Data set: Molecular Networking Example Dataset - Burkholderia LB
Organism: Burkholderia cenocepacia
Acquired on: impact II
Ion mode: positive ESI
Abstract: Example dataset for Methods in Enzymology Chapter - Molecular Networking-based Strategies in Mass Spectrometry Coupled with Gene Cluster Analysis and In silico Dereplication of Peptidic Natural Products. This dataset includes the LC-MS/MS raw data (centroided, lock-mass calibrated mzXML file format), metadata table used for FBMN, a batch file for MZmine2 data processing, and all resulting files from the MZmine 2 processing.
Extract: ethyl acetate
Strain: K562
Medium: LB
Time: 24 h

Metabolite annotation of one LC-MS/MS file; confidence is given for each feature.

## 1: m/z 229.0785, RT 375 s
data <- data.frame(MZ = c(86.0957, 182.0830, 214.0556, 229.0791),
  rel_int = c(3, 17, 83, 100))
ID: Likely formula C13H12N2S ([M+H]+, ion C13H13N2S+). Estimated probability 0.99.
Assigned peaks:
m/z 182.0830 C12H10N2+•
m/z 214.0556 C12H10N2S+•
m/z 229.0791 precursor
Structure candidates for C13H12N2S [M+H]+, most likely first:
1-methyl-4-methylthio-beta-carboline, CSc1cnc(C)c2[nH]c3ccccc3c12 (0.12)
10-methyl-3-phenothiazinamine, CN1c2ccccc2Sc2cc(N)ccc21 (0.07)
something else (0.81)

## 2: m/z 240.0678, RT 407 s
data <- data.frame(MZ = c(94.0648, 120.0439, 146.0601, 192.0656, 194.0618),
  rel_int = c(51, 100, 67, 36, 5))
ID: Likely formula C11H13NO3S ([M+H]+, ion C11H14NO3S+). Likely class: Organooxygen compounds. Estimated probability 0.75.
Assigned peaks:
m/z 94.0648 C6H8N+
m/z 120.0439 C7H6NO+
m/z 146.0601 C9H8NO+
m/z 192.0656 C10H10NO3+
m/z 194.0618 C10H12NOS+
Structure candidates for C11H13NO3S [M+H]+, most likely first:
Thiobutacin, CSC(CC(=O)c1ccccc1N)C(=O)O (0.44)
something else (0.56)

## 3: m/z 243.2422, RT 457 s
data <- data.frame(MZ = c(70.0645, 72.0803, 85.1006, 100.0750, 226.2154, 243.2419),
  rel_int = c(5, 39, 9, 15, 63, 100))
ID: Likely formula C14H30N2O ([M+H]+, ion C14H31N2O+). Estimated probability 0.99.
Assigned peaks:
m/z 70.0645 C4H8N+
m/z 72.0803 C4H10N+
m/z 85.1006 C6H13+
m/z 100.0750 C5H10NO+
m/z 226.2154 C14H28NO+
m/z 243.2419 precursor

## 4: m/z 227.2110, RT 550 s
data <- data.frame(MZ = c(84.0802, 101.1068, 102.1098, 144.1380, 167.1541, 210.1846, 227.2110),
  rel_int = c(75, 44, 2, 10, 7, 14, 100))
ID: Ion formula C13H27N2O+; adduct and structure open. Estimated probability 1.00.
Assigned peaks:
m/z 84.0802 C5H10N+
m/z 101.1068 C5H13N2+
m/z 144.1380 C8H18NO+
m/z 167.1541 C10H19N2+
m/z 210.1846 C13H24NO+
m/z 227.2110 precursor

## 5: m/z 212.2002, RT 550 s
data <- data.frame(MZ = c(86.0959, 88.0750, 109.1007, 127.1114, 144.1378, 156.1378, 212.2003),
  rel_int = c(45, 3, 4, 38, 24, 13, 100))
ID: Likely formula C13H25NO ([M+H]+, ion C13H26NO+). Estimated probability 0.94.
Assigned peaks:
m/z 86.0959 C5H12N+
m/z 88.0750 C4H10NO+
m/z 109.1007 C8H13+
m/z 127.1114 C8H15O+
m/z 144.1378 C8H18NO+
m/z 156.1378 C9H18NO+
m/z 212.2003 precursor
Structure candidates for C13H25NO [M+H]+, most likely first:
C=CCCCNC(=O)CCCCCCC (in silico) (0.12)
1-(2-methylpyrrolidin-1-yl)octan-1-one, CCCCCCCC(=O)N1CCCC1C (0.04)
something else (0.84)

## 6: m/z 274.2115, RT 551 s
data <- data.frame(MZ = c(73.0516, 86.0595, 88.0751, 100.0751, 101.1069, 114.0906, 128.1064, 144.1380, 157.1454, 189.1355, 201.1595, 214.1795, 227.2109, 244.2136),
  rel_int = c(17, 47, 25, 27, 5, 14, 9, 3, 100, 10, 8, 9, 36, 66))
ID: Level 2: Fragin | C13H27N3O3 | [M+H]+ | CCCCCCCC(=O)NCC(C(C)C)[N+]([O-])=NO. Compound class: Organic nitrogen compounds / Organonitrogen compounds.
Assigned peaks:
m/z 86.0595 C4H8NO+
m/z 88.0751 C4H10NO+
m/z 100.0751 C5H10NO+
m/z 101.1069 C5H13N2+
m/z 114.0906 C6H12NO+
m/z 128.1064 C7H14NO+
m/z 144.1380 C8H18NO+
m/z 201.1595 C10H21N2O2+
m/z 214.1795 C12H24NO2+

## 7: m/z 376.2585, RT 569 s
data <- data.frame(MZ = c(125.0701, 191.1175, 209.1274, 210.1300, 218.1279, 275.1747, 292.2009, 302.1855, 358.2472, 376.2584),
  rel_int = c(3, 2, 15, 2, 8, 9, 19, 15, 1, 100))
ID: Ion formula C21H34N3O3+; adduct and structure open. Likely class: Benzene and substituted derivatives. Estimated probability 0.94.
Assigned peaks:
m/z 125.0701 C6H9N2O+
m/z 191.1175 C11H15N2O+
m/z 209.1274 C11H17N2O2+
m/z 218.1279 C12H16N3O+
m/z 275.1747 C16H23N2O2+
m/z 292.2009 C16H26N3O2+
m/z 302.1855 C17H24N3O2+
m/z 376.2584 precursor

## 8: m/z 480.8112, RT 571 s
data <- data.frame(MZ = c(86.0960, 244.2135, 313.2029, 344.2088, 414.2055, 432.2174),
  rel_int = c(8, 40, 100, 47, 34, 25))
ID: No annotation.

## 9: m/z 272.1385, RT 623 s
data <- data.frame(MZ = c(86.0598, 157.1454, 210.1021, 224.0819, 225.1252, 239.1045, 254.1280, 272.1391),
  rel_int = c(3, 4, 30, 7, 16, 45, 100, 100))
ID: Likely formula C15H17N3O2 ([M+H]+, ion C15H18N3O2+). Estimated probability 0.95.
Assigned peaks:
m/z 210.1021 C13H12N3+
m/z 224.0819 C13H10N3O+
m/z 225.1252 C14H15N3+•
m/z 239.1045 C14H13N3O+•
m/z 254.1280 C15H16N3O+
m/z 272.1391 precursor

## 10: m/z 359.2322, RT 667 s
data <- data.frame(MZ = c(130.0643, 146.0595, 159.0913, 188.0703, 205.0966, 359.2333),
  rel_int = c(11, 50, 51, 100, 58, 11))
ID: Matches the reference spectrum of C10:0 N-Acyl Tryptophan. Formula C21H30N2O3, ion [M+H]+, structure CCCCCCCCCC(=O)NC(Cc1c[nH]c2ccccc12)C(=O)O.
Assigned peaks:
m/z 130.0643 C9H8N+ indolylmethyl (quinolinium)
m/z 146.0595 C9H8NO+
m/z 159.0913 C10H11N2+ tryptophan immonium
m/z 188.0703 C11H10NO2+
m/z 205.0966 C11H13N2O2+
m/z 359.2333 precursor

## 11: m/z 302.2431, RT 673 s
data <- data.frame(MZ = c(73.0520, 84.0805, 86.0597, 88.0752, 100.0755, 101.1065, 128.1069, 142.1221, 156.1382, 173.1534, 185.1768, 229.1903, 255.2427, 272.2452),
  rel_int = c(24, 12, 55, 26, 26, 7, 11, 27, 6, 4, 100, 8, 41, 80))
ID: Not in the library, but it fragments like Fragin (CCCCCCCC(=O)NCC(C(C)C)[N+]([O-])=NO) offset by +28.0313 = +C2H4. 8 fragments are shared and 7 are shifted. Ion C15H32N3O3+, neutral C15H31N3O3. Most simply C2H4 more (chain two carbons longer, or two methyls), position undetermined. The link is tentative.
Assigned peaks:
m/z 84.0805 C5H10N+
m/z 86.0597 C4H8NO+
m/z 88.0752 C4H10NO+
m/z 100.0755 C5H10NO+
m/z 101.1065 C5H13N2+
m/z 128.1069 C7H14NO+
m/z 142.1221 C8H16NO+
m/z 156.1382 C9H18NO+
m/z 173.1534 C10H21O2+
m/z 229.1903 C12H25N2O2+

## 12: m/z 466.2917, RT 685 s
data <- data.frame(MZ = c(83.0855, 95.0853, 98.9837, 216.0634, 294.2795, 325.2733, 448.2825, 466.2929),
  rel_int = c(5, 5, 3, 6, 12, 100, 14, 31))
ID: Level 3: LPE 17:1 | C22H44NO7P | [M+H]+. Double-bond position and branching are not determined.
Assigned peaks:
m/z 83.0855 C6H11+
m/z 95.0853 C7H11+
m/z 294.2795 C19H36NO+
m/z 325.2733 C20H37O3+
m/z 448.2825 C22H43NO6P+
m/z 466.2929 precursor
